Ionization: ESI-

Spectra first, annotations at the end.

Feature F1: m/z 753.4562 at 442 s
78.959 | 0.27 <O3P->
96.970 | 0.08 <H2O4P->
152.996 | 0.10 <C3H6O5P->
199.170 | 0.25 <C12H23O2->
202.079 | 0.07
241.012 | 0.14 <C6H10O8P->
255.233 | 0.28 <C16H31O2->
753.456 | 1.00 <C37H70O13P- (precursor)>
Feature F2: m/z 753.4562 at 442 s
78.959 | 0.26 <O3P->
96.970 | 0.07 <H2O4P->
152.996 | 0.08 <C3H6O5P->
199.170 | 0.22 <C12H23O2->
202.079 | 0.06
241.012 | 0.13 <C6H10O8P->
255.233 | 0.26 <C16H31O2->
753.456 | 1.00 <C37H70O13P- (precursor)>
Feature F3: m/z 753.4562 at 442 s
78.959 | 0.25 <O3P->
96.970 | 0.07 <H2O4P->
152.996 | 0.09 <C3H6O5P->
199.170 | 0.24 <C12H23O2->
202.079 | 0.05
241.012 | 0.12 <C6H10O8P->
255.233 | 0.27 <C16H31O2->
753.456 | 1.00 <C37H70O13P- (precursor)>
Feature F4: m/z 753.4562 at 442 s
78.959 | 0.26 <O3P->
96.970 | 0.08 <H2O4P->
152.996 | 0.08 <C3H6O5P->
199.170 | 0.23 <C12H23O2->
202.079 | 0.05
241.012 | 0.12 <C6H10O8P->
255.233 | 0.25 <C16H31O2->
753.456 | 1.00 <C37H70O13P- (precursor)>
Feature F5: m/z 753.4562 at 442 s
78.959 | 0.34 <O3P->
96.970 | 0.10 <H2O4P->
152.996 | 0.11 <C3H6O5P->
199.170 | 0.32 <C12H23O2->
202.079 | 0.09
241.012 | 0.16 <C6H10O8P->
255.233 | 0.37 <C16H31O2->
753.456 | 1.00 <C37H70O13P- (precursor)>
Feature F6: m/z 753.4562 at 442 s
78.959 | 0.27 <O3P->
96.970 | 0.08 <H2O4P->
152.996 | 0.09 <C3H6O5P->
199.170 | 0.21 <C12H23O2->
202.079 | 0.08
241.012 | 0.13 <C6H10O8P->
255.233 | 0.23 <C16H31O2->
753.456 | 1.00 <C37H70O13P- (precursor)>
Feature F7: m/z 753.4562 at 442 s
78.959 | 0.25 <O3P->
199.170 | 0.15 <C12H23O2->
241.012 | 0.12 <C6H10O8P->
255.233 | 0.18 <C16H31O2->
753.456 | 1.00 <C37H70O13P- (precursor)>
Feature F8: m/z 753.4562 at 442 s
78.959 | 0.30 <O3P->
199.171 | 0.26 <C12H23O2->
241.012 | 0.13 <C6H10O8P->
255.233 | 0.29 <C16H31O2->
753.456 | 1.00 <C37H70O13P- (precursor)>
Feature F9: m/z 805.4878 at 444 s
202.079 | 0.16
241.012 | 0.13 <C6H10O8P->
253.217 | 0.63 <C16H29O2->
254.221 | 0.17
255.233 | 0.23 <C16H31O2->
281.249 | 0.43 <C18H33O2->
282.252 | 0.25
283.263 | 0.12
744.555 | 0.21
745.558 | 1.00
805.487 | 0.97 <C41H74O13P- (precursor)>
Feature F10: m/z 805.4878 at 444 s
202.079 | 0.15
241.012 | 0.13 <C6H10O8P->
253.217 | 0.66 <C16H29O2->
254.221 | 0.17
255.233 | 0.21 <C16H31O2->
281.249 | 0.47 <C18H33O2->
282.252 | 0.26
283.263 | 0.14 <C18H35O2->
744.554 | 0.21
745.558 | 1.00
805.486 | 0.78 <C41H74O13P- (precursor)>
Feature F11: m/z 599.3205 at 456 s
78.959 | 0.03 <O3P->
152.996 | 0.11 <C3H6O5P->
202.079 | 0.03
241.012 | 0.09 <C6H10O8P->
283.264 | 0.22 <C18H35O2->
315.048 | 0.04 <C9H16O10P->
599.320 | 1.00 <C27H52O12P- (precursor)>
Feature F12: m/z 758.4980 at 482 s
152.996 | 0.17 <C3H6O5P->
202.079 | 0.07
253.217 | 0.42 <C16H29O2->
281.248 | 0.16 <C18H33O2->
389.209 | 0.15 <C19H34O6P->
407.220 | 0.04 <C19H36O7P->
417.241 | 0.04 <C21H38O6P->
671.465 | 0.47 <C37H68O8P->
672.468 | 0.03
758.497 | 1.00 <C40H73NO10P- (precursor)>
Feature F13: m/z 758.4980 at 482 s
152.996 | 0.18 <C3H6O5P->
202.079 | 0.06
253.217 | 0.48 <C16H29O2->
281.249 | 0.18 <C18H33O2->
389.210 | 0.17 <C19H34O6P->
407.220 | 0.05 <C19H36O7P->
671.466 | 0.54 <C37H68O8P->
758.498 | 1.00 <C40H73NO10P- (precursor)>
Feature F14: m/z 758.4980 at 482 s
152.996 | 0.19 <C3H6O5P->
202.079 | 0.06
253.217 | 0.49 <C16H29O2->
281.249 | 0.18 <C18H33O2->
389.210 | 0.17 <C19H34O6P->
407.221 | 0.05 <C19H36O7P->
671.466 | 0.53 <C37H68O8P->
758.498 | 1.00 <C40H73NO10P- (precursor)>
Feature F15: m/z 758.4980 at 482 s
152.996 | 0.18 <C3H6O5P->
202.079 | 0.11
253.217 | 0.48 <C16H29O2->
281.249 | 0.17 <C18H33O2->
389.210 | 0.17 <C19H34O6P->
671.466 | 0.58 <C37H68O8P->
758.498 | 1.00 <C40H73NO10P- (precursor)>
Feature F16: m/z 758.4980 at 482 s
152.996 | 0.19 <C3H6O5P->
253.217 | 0.47 <C16H29O2->
281.249 | 0.18 <C18H33O2->
389.210 | 0.17 <C19H34O6P->
671.466 | 0.55 <C37H68O8P->
758.498 | 1.00 <C40H73NO10P- (precursor)>
Feature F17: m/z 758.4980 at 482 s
152.996 | 0.19 <C3H6O5P->
202.079 | 0.08
253.217 | 0.46 <C16H29O2->
281.249 | 0.18 <C18H33O2->
389.210 | 0.17 <C19H34O6P->
671.466 | 0.53 <C37H68O8P->
758.498 | 1.00 <C40H73NO10P- (precursor)>
Feature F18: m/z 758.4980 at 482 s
152.996 | 0.20 <C3H6O5P->
202.079 | 0.08
253.217 | 0.46 <C16H29O2->
281.249 | 0.17 <C18H33O2->
389.210 | 0.17 <C19H34O6P->
671.466 | 0.52 <C37H68O8P->
758.498 | 1.00 <C40H73NO10P- (precursor)>
Feature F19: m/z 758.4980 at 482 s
152.996 | 0.18 <C3H6O5P->
253.217 | 0.43 <C16H29O2->
281.249 | 0.17 <C18H33O2->
389.210 | 0.14 <C19H34O6P->
671.466 | 0.47 <C37H68O8P->
758.498 | 1.00 <C40H73NO10P- (precursor)>
Feature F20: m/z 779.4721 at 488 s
96.970 | 0.07 <H2O4P->
152.996 | 0.09 <C3H6O5P->
202.079 | 0.06
225.186 | 0.08 <C14H25O2->
227.202 | 0.13 <C14H27O2->
241.012 | 0.11 <C6H10O8P->
253.217 | 0.13 <C16H29O2->
255.233 | 0.10 <C16H31O2->
779.472 | 1.00 <C39H72O13P- (precursor)>
Feature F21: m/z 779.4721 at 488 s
96.970 | 0.07 <H2O4P->
152.996 | 0.08 <C3H6O5P->
202.079 | 0.07
225.186 | 0.16 <C14H25O2->
241.012 | 0.11 <C6H10O8P->
255.233 | 0.19 <C16H31O2->
779.472 | 1.00 <C39H72O13P- (precursor)>
Feature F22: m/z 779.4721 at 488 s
227.202 | 0.19 <C14H27O2->
241.012 | 0.12 <C6H10O8P->
253.217 | 0.18 <C16H29O2->
779.472 | 1.00 <C39H72O13P- (precursor)>
Feature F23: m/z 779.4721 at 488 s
227.202 | 0.18 <C14H27O2->
241.012 | 0.11 <C6H10O8P->
253.218 | 0.19 <C16H29O2->
779.473 | 1.00 <C39H72O13P- (precursor)>
Feature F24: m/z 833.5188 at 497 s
241.012 | 0.07 <C6H10O8P->
253.217 | 0.13 <C16H29O2->
281.249 | 0.13 <C18H33O2->
833.519 | 1.00 <C43H78O13P- (precursor)>
Feature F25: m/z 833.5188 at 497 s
241.012 | 0.07 <C6H10O8P->
253.217 | 0.13 <C16H29O2->
281.248 | 0.14 <C18H33O2->
833.519 | 1.00 <C43H78O13P- (precursor)>

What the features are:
F1 (753.4562): Head-group and chain ions give phosphatidylinositol: PI 12:0_16:0, C37H71O13P, [M-H]-.
F2 (753.4562): Lipid: PI 12:0_16:0 (C37H71O13P, [M-H]-).
F3 (753.4562): Level 3: PI 12:0_16:0 | C37H71O13P | [M-H]-.
F4 (753.4562): Lipid: PI 12:0_16:0 (C37H71O13P, [M-H]-).
F5 (753.4562): PI 12:0_16:0, C37H71O13P, [M-H]-; phosphatidylinositol by its class-specific fragments.
F6 (753.4562): Fragments are those of a phosphatidylinositol. Mass fits PI 12:0_16:0, C37H71O13P, as [M-H]-.
F7 (753.4562): [M-H]- of PI 28:0, C37H71O13P.
F8 (753.4562): [M-H]- of PI 28:0, C37H71O13P. (p = 0.95)
F9 (805.4878): Head-group and chain ions give phosphatidylinositol: PI 16:1_16:1, C41H75O13P, [M-H]-.
F10 (805.4878): PI 16:1_16:1, C41H75O13P, [M-H]-; phosphatidylinositol by its class-specific fragments.
F11 (599.3205): lysophosphatidylinositol; LPI 18:0; C27H53O12P; [M-H]-. Branching and the place of the chain on the backbone are not determined.
F12 (758.4980): PS 16:1_18:1, C40H74NO10P, [M-H]-; phosphatidylserine by its class-specific fragments.
F13 (758.4980): Head-group and chain ions give phosphatidylserine: PS 16:1_18:1, C40H74NO10P, [M-H]-. Double-bond positions are not determined.
F14 (758.4980): Head-group and chain ions give phosphatidylserine: PS 16:1_18:1, C40H74NO10P, [M-H]-.
F15 (758.4980): Level 3: PS 16:1_18:1 | C40H74NO10P | [M-H]-.
F16 (758.4980): Lipid: PS 16:1_18:1 (C40H74NO10P, [M-H]-).
F17 (758.4980): phosphatidylserine; PS 16:1_18:1; C40H74NO10P; [M-H]-.
F18 (758.4980): Lipid: PS 16:1_18:1 (C40H74NO10P, [M-H]-). Chain lengths come from the fragments; sn-positions and double-bond positions are open.
F19 (758.4980): PS 16:1_18:1, C40H74NO10P, [M-H]-; phosphatidylserine by its class-specific fragments.
F20 (779.4721): [M-H]- of PI 30:1, C39H73O13P (rule-based lipid annotation).
F21 (779.4721): Level 3: PI 14:1_16:0 | C39H73O13P | [M-H]-.
F22 (779.4721): C39H72O13P-; most likely C39H73O13P as [M-H]-. No structure assigned. (p = 1.00)
F23 (779.4721): C39H72O13P-; most likely C39H73O13P as [M-H]-. No structure assigned. (p = 1.00)
F24 (833.5188): C43H78O13P-; most likely C43H79O13P as [M-H]-. No structure assigned. (p = 0.99)
F25 (833.5188): C43H78O13P-; most likely C43H79O13P as [M-H]-. No structure assigned.
